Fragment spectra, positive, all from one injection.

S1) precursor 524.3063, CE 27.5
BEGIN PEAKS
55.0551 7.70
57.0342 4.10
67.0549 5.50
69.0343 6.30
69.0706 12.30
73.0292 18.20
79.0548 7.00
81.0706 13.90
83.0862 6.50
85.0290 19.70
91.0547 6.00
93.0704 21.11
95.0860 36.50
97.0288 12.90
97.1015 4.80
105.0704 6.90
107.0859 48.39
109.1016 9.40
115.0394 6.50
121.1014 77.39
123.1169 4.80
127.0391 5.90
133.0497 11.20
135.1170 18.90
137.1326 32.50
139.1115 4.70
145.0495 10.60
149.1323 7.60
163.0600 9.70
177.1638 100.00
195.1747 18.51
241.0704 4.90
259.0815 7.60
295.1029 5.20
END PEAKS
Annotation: Likely formula C24H42O11 ([M+NH4]+, ion C24H46NO11+). Confidence 0.95.
Fragment ions: 295.1029 C11H19O9+ | 259.0815 C11H15O7+ | 241.0704 C11H13O6+ | 195.1747 C13H23O+ | 177.1638 C13H21+ | 163.0600 C6H11O5+ | 149.1323 C11H17+ | 145.0495 C6H9O4+ | 139.1115 C9H15O+ | 137.1326 C10H17+ | 135.1170 C10H15+ | 133.0497 C5H9O4+ | 127.0391 C6H7O3+ | 123.1169 C9H15+ | 121.1014 C9H13+ | 115.0394 C5H7O3+ | 109.1016 C8H13+ | 107.0859 C8H11+ | 105.0704 C8H9+ | 97.1015 C7H13+ | 97.0288 C5H5O2+ | 95.0860 C7H11+ | 93.0704 C7H9+ | 91.0547 C7H7+ | 85.0290 C4H5O2+ | 83.0862 C6H11+ | 81.0706 C6H9+ | 79.0548 C6H7+ | 73.0292 C3H5O2+ | 69.0706 C5H9+ | 69.0343 C4H5O+ | 67.0549 C5H7+ | 57.0342 C3H5O+ | 55.0551 C4H7+

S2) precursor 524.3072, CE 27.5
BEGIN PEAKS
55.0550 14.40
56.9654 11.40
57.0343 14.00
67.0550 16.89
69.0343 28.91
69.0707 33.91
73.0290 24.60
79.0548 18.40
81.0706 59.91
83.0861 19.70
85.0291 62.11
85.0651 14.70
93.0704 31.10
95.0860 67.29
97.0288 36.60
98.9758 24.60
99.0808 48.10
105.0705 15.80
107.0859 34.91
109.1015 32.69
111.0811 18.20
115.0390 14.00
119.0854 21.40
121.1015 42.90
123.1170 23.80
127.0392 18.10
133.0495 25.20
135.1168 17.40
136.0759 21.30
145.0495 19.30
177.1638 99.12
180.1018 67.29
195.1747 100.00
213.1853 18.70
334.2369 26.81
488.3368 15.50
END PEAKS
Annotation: Ion formula C24H46NO11+; adduct and structure open. Confidence 1.00.
Fragment ions: 213.1853 C13H25O2+ | 195.1747 C13H23O+ | 180.1018 C10H14NO2+ | 177.1638 C13H21+ | 145.0495 C6H9O4+ | 135.1168 C10H15+ | 133.0495 C5H9O4+ | 127.0392 C6H7O3+ | 123.1170 C9H15+ | 121.1015 C9H13+ | 119.0854 C9H11+ | 115.0390 C5H7O3+ | 111.0811 C7H11O+ | 109.1015 C8H13+ | 107.0859 C8H11+ | 105.0705 C8H9+ | 99.0808 C6H11O+ | 97.0288 C5H5O2+ | 95.0860 C7H11+ | 93.0704 C7H9+ | 85.0651 C5H9O+ | 85.0291 C4H5O2+ | 83.0861 C6H11+ | 81.0706 C6H9+ | 79.0548 C6H7+ | 73.0290 C3H5O2+ | 69.0707 C5H9+ | 69.0343 C4H5O+ | 67.0550 C5H7+ | 57.0343 C3H5O+ | 55.0550 C4H7+

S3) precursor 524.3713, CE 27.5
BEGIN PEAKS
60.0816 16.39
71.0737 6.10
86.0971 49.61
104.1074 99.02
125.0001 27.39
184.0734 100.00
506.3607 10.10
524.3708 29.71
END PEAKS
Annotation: Lipid: LPC 18:0 (C26H54NO7P, [M+H]+).
Fragment ions: 524.3708 precursor | 506.3607 C26H53NO6P+ (loss of H2O) | 184.0734 C5H15NO4P+ | 125.0001 C2H6O4P+ | 104.1074 C5H14NO+ | 86.0971 C5H12N+ | 60.0816 C3H10N+

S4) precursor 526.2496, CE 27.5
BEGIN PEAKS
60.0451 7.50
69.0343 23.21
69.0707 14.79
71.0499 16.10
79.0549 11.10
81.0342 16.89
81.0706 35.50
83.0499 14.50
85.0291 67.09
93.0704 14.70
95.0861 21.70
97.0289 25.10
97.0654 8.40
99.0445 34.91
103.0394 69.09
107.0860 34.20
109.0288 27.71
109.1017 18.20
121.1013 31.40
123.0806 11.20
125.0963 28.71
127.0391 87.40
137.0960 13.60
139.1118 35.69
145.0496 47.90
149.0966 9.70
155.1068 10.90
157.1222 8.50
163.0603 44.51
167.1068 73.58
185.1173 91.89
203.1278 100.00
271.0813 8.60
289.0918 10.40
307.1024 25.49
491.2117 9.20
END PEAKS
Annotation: Likely formula C22H36O13 ([M+NH4]+, ion C22H40NO13+). Confidence 0.99.
Fragment ions: 307.1024 C12H19O9+ | 289.0918 C12H17O8+ | 271.0813 C12H15O7+ | 203.1278 C10H19O4+ | 185.1173 C10H17O3+ | 167.1068 C10H15O2+ | 163.0603 C6H11O5+ | 157.1222 C9H17O2+ | 155.1068 C9H15O2+ | 149.0966 C10H13O+ | 145.0496 C6H9O4+ | 139.1118 C9H15O+ | 137.0960 C9H13O+ | 127.0391 C6H7O3+ | 125.0963 C8H13O+ | 123.0806 C8H11O+ | 121.1013 C9H13+ | 109.1017 C8H13+ | 109.0288 C6H5O2+ | 107.0860 C8H11+ | 103.0394 C4H7O3+ | 99.0445 C5H7O2+ | 97.0654 C6H9O+ | 97.0289 C5H5O2+ | 95.0861 C7H11+ | 93.0704 C7H9+ | 85.0291 C4H5O2+ | 83.0499 C5H7O+ | 81.0706 C6H9+ | 81.0342 C5H5O+ | 79.0549 C6H7+ | 71.0499 C4H7O+ | 69.0707 C5H9+ | 69.0343 C4H5O+

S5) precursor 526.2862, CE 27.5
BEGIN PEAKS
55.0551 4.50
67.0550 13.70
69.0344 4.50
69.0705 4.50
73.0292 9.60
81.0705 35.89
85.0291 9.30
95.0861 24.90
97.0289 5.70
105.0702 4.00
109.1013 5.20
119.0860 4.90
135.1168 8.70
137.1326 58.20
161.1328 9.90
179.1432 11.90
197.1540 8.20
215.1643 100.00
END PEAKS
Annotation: Likely formula C23H40O12 ([M+NH4]+, ion C23H44NO12+). Class: Fatty Acyls. Confidence 0.97.
Fragment ions: 215.1643 C12H23O3+ | 197.1540 C12H21O2+ | 179.1432 C12H19O+ | 161.1328 C12H17+ | 137.1326 C10H17+ | 135.1168 C10H15+ | 119.0860 C9H11+ | 109.1013 C8H13+ | 105.0702 C8H9+ | 97.0289 C5H5O2+ | 95.0861 C7H11+ | 85.0291 C4H5O2+ | 81.0705 C6H9+ | 73.0292 C3H5O2+ | 69.0705 C5H9+ | 69.0344 C4H5O+ | 67.0550 C5H7+ | 55.0551 C4H7+

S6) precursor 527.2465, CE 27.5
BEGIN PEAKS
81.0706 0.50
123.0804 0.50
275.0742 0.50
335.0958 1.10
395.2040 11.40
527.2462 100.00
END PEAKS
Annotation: Ion formula C24H40NaO11+; adduct and structure open. Confidence 0.97.
Fragment ions: 527.2462 precursor | 395.2040 C19H32NaO7+ | 335.0958 C11H20NaO10+ | 275.0742 C9H16NaO8+ | 123.0804 C8H11O+ | 81.0706 C6H9+

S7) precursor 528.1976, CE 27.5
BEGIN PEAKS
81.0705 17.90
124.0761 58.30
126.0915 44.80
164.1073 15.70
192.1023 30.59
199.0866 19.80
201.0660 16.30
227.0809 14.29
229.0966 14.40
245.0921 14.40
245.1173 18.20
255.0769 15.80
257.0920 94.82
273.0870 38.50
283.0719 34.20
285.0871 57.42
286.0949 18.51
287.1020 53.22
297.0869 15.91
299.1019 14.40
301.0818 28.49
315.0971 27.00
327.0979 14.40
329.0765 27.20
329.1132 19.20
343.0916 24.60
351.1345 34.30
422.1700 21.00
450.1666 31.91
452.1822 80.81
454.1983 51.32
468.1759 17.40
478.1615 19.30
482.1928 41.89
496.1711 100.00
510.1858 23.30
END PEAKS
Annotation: Likely formula C26H29N3O9 ([M+H]+, ion C26H30N3O9+). Confidence 0.92.
Fragment ions: 496.1711 C25H26N3O8+ (loss of CH4O) | 482.1928 C25H28N3O7+ (loss of CH2O2) | 478.1615 C25H24N3O7+ (loss of CH6O2) | 454.1983 C24H28N3O6+ (loss of C2H2O3) | 452.1822 C24H26N3O6+ (loss of C2H4O3) | 450.1666 C24H24N3O6+ (loss of C2H6O3) | 422.1700 C20H26N2O8+• | 351.1345 C20H19N2O4+ | 329.1132 C17H17N2O5+ | 327.0979 C17H15N2O5+ | 301.0818 C15H13N2O5+ | 297.0869 C16H13N2O4+ | 286.0949 C15H14N2O4+• | 285.0871 C15H13N2O4+ | 283.0719 C15H11N2O4+ | 273.0870 C14H13N2O4+ | 257.0920 C14H13N2O3+ | 255.0769 C14H11N2O3+ | 245.1173 C15H17O3+ | 245.0921 C13H13N2O3+ | 201.0660 C11H9N2O2+ | 199.0866 C12H11N2O+ | 192.1023 C11H14NO2+ | 164.1073 C10H14NO+ | 126.0915 C7H12NO+ | 124.0761 C7H10NO+ | 81.0705 C6H9+

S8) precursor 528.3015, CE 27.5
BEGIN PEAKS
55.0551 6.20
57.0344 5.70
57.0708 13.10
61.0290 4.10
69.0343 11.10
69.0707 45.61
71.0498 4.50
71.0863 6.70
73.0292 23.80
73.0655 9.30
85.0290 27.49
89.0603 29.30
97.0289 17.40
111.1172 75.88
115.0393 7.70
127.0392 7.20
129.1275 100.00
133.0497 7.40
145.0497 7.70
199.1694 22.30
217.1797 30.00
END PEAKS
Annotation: Likely formula C23H42O12 ([M+NH4]+, ion C23H46NO12+). Confidence 0.95.
Fragment ions: 217.1797 C12H25O3+ | 199.1694 C12H23O2+ | 145.0497 C6H9O4+ | 133.0497 C5H9O4+ | 129.1275 C8H17O+ | 127.0392 C6H7O3+ | 115.0393 C5H7O3+ | 111.1172 C8H15+ | 97.0289 C5H5O2+ | 89.0603 C4H9O2+ | 85.0290 C4H5O2+ | 73.0655 C4H9O+ | 73.0292 C3H5O2+ | 71.0863 C5H11+ | 71.0498 C4H7O+ | 69.0707 C5H9+ | 69.0343 C4H5O+ | 61.0290 C2H5O2+ | 57.0708 C4H9+ | 57.0344 C3H5O+ | 55.0551 C4H7+

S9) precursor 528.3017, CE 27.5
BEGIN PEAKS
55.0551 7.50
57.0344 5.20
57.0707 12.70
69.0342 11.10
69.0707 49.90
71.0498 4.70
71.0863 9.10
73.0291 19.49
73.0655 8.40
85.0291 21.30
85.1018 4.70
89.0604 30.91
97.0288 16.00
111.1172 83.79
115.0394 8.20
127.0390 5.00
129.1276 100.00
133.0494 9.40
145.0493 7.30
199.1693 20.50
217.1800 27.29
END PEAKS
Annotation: Likely formula C23H42O12 ([M+NH4]+, ion C23H46NO12+). Confidence 0.95.
Fragment ions: 217.1800 C12H25O3+ | 199.1693 C12H23O2+ | 145.0493 C6H9O4+ | 133.0494 C5H9O4+ | 129.1276 C8H17O+ | 127.0390 C6H7O3+ | 115.0394 C5H7O3+ | 111.1172 C8H15+ | 97.0288 C5H5O2+ | 89.0604 C4H9O2+ | 85.1018 C6H13+ | 85.0291 C4H5O2+ | 73.0655 C4H9O+ | 73.0291 C3H5O2+ | 71.0863 C5H11+ | 71.0498 C4H7O+ | 69.0707 C5H9+ | 69.0342 C4H5O+ | 57.0707 C4H9+ | 57.0344 C3H5O+ | 55.0551 C4H7+

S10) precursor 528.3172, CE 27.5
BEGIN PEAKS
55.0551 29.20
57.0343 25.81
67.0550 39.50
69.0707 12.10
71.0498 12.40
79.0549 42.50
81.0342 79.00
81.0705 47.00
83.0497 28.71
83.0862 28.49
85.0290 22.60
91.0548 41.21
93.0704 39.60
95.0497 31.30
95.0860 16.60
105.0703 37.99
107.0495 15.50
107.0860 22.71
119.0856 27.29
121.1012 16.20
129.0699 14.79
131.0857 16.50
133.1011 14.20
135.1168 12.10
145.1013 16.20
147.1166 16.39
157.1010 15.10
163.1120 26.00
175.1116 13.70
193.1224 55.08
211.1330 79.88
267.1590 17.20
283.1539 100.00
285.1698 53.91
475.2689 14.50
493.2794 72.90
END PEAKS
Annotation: Likely formula C27H42O9 ([M+NH4]+, ion C27H46NO9+). Confidence 0.93.
Fragment ions: 493.2794 C27H41O8+ (loss of H2O + NH3) | 475.2689 C27H39O7+ (loss of 2 H2O + NH3) | 285.1698 C15H25O5+ | 283.1539 C15H23O5+ | 267.1590 C15H23O4+ | 211.1330 C12H19O3+ | 193.1224 C12H17O2+ | 175.1116 C12H15O+ | 163.1120 C11H15O+ | 157.1010 C12H13+ | 147.1166 C11H15+ | 145.1013 C11H13+ | 135.1168 C10H15+ | 133.1011 C10H13+ | 131.0857 C10H11+ | 129.0699 C10H9+ | 121.1012 C9H13+ | 119.0856 C9H11+ | 107.0860 C8H11+ | 107.0495 C7H7O+ | 105.0703 C8H9+ | 95.0860 C7H11+ | 95.0497 C6H7O+ | 93.0704 C7H9+ | 91.0548 C7H7+ | 85.0290 C4H5O2+ | 83.0862 C6H11+ | 83.0497 C5H7O+ | 81.0705 C6H9+ | 81.0342 C5H5O+ | 79.0549 C6H7+ | 71.0498 C4H7O+ | 69.0707 C5H9+ | 67.0550 C5H7+ | 57.0343 C3H5O+ | 55.0551 C4H7+

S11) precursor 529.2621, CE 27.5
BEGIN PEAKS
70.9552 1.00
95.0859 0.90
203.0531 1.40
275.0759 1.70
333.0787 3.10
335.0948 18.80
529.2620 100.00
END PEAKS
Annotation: Likely formula C24H42O11 ([M+Na]+, ion C24H42NaO11+). Confidence 0.96.
Fragment ions: 529.2620 precursor | 335.0948 C11H20NaO10+ | 275.0759 C11H15O8+ | 203.0531 C6H12NaO6+ | 95.0859 C7H11+

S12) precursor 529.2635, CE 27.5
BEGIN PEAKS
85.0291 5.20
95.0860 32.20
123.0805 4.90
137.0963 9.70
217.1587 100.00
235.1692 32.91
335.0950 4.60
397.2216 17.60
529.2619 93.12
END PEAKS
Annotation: Level 3: related to the [M+H]+ ion of Salvionoside B, CC1=CC(=O)CC(C)(C)C1C=CC(C)OC1OC(CO)C(O)C(O)C1OC1OCC(O)(CO)C1O, with +C2H2 (+26.0157 Da). Formula C26H40O11, [M+H]+. The link is tentative.
Fragment ions: 529.2619 precursor | 235.1692 C15H23O2+ | 217.1587 C15H21O+ | 137.0963 C9H13O+ | 95.0860 C7H11+

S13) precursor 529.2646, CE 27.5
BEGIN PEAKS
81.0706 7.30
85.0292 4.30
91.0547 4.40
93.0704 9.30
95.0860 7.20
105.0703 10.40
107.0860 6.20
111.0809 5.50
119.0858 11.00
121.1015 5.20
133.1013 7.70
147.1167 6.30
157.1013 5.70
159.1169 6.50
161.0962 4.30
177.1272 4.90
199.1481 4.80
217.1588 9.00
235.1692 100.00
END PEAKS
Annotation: Ion formula C26H41O11+; adduct and structure open. Confidence 0.99.
Fragment ions: 235.1692 C15H23O2+ | 217.1588 C15H21O+ | 199.1481 C15H19+ | 177.1272 C12H17O+ | 161.0962 C11H13O+ | 159.1169 C12H15+ | 157.1013 C12H13+ | 147.1167 C11H15+ | 133.1013 C10H13+ | 121.1015 C9H13+ | 119.0858 C9H11+ | 111.0809 C7H11O+ | 107.0860 C8H11+ | 105.0703 C8H9+ | 95.0860 C7H11+ | 93.0704 C7H9+ | 91.0547 C7H7+ | 85.0292 C4H5O2+ | 81.0706 C6H9+

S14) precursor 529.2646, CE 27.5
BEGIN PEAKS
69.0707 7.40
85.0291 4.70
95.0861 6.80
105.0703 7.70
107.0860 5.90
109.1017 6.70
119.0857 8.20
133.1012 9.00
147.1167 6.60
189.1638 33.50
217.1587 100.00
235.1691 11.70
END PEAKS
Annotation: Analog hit: Salvionoside B | CC1=CC(=O)CC(C)(C)C1C=CC(C)OC1OC(CO)C(O)C(O)C1OC1OCC(O)(CO)C1O | [M+H]+ | delta +26.0157 | +C2H2. Formula C26H40O11, [M+H]+. The scaffold is a hypothesis.
Fragment ions: 235.1691 C15H23O2+ | 217.1587 C15H21O+ | 189.1638 C14H21+ | 147.1167 C11H15+ | 133.1012 C10H13+ | 119.0857 C9H11+ | 109.1017 C8H13+ | 107.0860 C8H11+ | 105.0703 C8H9+ | 95.0861 C7H11+ | 69.0707 C5H9+

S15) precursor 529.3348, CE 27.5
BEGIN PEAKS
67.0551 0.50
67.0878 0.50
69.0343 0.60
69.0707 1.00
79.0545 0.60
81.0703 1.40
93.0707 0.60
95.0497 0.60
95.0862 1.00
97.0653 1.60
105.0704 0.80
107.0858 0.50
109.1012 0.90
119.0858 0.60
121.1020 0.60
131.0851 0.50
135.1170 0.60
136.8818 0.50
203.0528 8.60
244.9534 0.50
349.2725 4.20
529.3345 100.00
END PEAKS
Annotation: Likely formula C26H50O9 ([M+Na]+, ion C26H50NaO9+). Confidence 0.93.
Fragment ions: 529.3345 precursor | 349.2725 C20H38NaO3+ | 203.0528 C6H12NaO6+ | 135.1170 C10H15+ | 131.0851 C10H11+ | 121.1020 C9H13+ | 119.0858 C9H11+ | 109.1012 C8H13+ | 107.0858 C8H11+ | 105.0704 C8H9+ | 97.0653 C6H9O+ | 95.0862 C7H11+ | 95.0497 C6H7O+ | 93.0707 C7H9+ | 81.0703 C6H9+ | 79.0545 C6H7+ | 69.0707 C5H9+ | 69.0343 C4H5O+ | 67.0551 C5H7+

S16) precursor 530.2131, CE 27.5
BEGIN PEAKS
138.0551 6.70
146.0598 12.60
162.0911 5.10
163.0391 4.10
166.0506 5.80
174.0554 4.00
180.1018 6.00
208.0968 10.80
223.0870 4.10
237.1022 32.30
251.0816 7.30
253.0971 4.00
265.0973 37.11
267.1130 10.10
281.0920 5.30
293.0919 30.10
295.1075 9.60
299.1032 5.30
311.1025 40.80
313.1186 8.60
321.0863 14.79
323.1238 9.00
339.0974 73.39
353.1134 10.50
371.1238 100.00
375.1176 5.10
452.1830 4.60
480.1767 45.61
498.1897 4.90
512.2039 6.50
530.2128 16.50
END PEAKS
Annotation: Likely formula C26H31N3O9 ([M+H]+, ion C26H32N3O9+). Confidence 0.96.
Fragment ions: 530.2128 precursor | 512.2039 C26H30N3O8+ (loss of H2O) | 480.1767 C25H26N3O7+ (loss of CH6O2) | 452.1830 C24H26N3O6+ (loss of C2H6O3) | 371.1238 C19H19N2O6+ | 353.1134 C19H17N2O5+ | 339.0974 C18H15N2O5+ | 323.1238 C15H19N2O6+ | 313.1186 C17H17N2O4+ | 311.1025 C17H15N2O4+ | 299.1032 C16H15N2O4+ | 295.1075 C17H15N2O3+ | 293.0919 C17H13N2O3+ | 281.0920 C16H13N2O3+ | 267.1130 C16H15N2O2+ | 265.0973 C16H13N2O2+ | 253.0971 C15H13N2O2+ | 251.0816 C15H11N2O2+ | 237.1022 C15H13N2O+ | 223.0870 C14H11N2O+ | 208.0968 C11H14NO3+ | 180.1018 C10H14NO2+ | 174.0554 C10H8NO2+ | 166.0506 C8H8NO3+ | 163.0391 C9H7O3+ | 162.0911 C10H12NO+ | 146.0598 C9H8NO+ | 138.0551 C7H8NO2+

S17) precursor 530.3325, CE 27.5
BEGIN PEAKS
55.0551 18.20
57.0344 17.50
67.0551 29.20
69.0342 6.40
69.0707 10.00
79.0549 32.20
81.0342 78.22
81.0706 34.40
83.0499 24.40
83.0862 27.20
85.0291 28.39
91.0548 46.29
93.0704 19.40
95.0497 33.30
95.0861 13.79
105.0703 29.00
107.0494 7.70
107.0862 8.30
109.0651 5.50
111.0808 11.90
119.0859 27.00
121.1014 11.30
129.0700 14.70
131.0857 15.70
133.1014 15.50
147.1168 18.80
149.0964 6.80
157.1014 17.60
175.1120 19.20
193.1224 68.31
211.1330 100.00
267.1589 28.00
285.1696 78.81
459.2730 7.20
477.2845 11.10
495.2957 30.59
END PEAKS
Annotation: Likely formula C27H44O9 ([M+NH4]+, ion C27H48NO9+). Confidence 0.97.
Fragment ions: 495.2957 C27H43O8+ (loss of H2O + NH3) | 477.2845 C27H41O7+ (loss of 2 H2O + NH3) | 285.1696 C15H25O5+ | 267.1589 C15H23O4+ | 211.1330 C12H19O3+ | 193.1224 C12H17O2+ | 175.1120 C12H15O+ | 157.1014 C12H13+ | 149.0964 C10H13O+ | 147.1168 C11H15+ | 133.1014 C10H13+ | 131.0857 C10H11+ | 129.0700 C10H9+ | 121.1014 C9H13+ | 119.0859 C9H11+ | 111.0808 C7H11O+ | 109.0651 C7H9O+ | 107.0862 C8H11+ | 107.0494 C7H7O+ | 105.0703 C8H9+ | 95.0861 C7H11+ | 95.0497 C6H7O+ | 93.0704 C7H9+ | 91.0548 C7H7+ | 85.0291 C4H5O2+ | 83.0862 C6H11+ | 83.0499 C5H7O+ | 81.0706 C6H9+ | 81.0342 C5H5O+ | 79.0549 C6H7+ | 69.0707 C5H9+ | 69.0342 C4H5O+ | 67.0551 C5H7+ | 57.0344 C3H5O+ | 55.0551 C4H7+

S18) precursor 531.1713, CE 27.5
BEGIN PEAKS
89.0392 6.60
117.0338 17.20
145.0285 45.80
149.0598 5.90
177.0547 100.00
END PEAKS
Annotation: Ion formula C23H31O14+; adduct and structure open. Confidence 1.00.
Fragment ions: 177.0547 C10H9O3+ | 149.0598 C9H9O2+ | 145.0285 C9H5O2+ | 117.0338 C8H5O+ | 89.0392 C7H5+

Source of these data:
Source given for the study: Ilex latifolia
Instrument: Q Exactive
Project: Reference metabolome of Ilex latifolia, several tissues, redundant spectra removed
